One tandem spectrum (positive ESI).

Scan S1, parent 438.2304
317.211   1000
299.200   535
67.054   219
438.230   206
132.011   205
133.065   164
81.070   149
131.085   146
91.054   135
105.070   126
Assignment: Ion formula probably C23H36NO5S+. Observed at 154 s.
Peaks: 67.054: C5H7+; 81.070: C6H9+; 91.054: C7H7+; 105.070: C8H9+; 131.085: C10H11+; 132.011: C4H6NO2S+; 133.065: C9H9O+; 299.200: C20H27O2+; 317.211: C20H29O3+; 438.230: precursor

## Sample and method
Source: Mus musculus
Mass spectrometer: Q Exactive
Preparation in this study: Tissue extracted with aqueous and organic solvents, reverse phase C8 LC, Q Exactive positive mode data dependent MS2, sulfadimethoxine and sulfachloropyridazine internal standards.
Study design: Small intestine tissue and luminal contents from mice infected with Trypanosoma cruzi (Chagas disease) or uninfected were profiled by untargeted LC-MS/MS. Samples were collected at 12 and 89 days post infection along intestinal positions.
Sample metadata: distance from anus: 10 cm; time: 12 days post infection; setting: ileum; method: C8 reverse phase, positive mode, Q Exactive ddMS2; material: small intestine tissue; treatment: uninfected control; health: healthy
Dataset: Mice GIMap Small-Intestine Positive
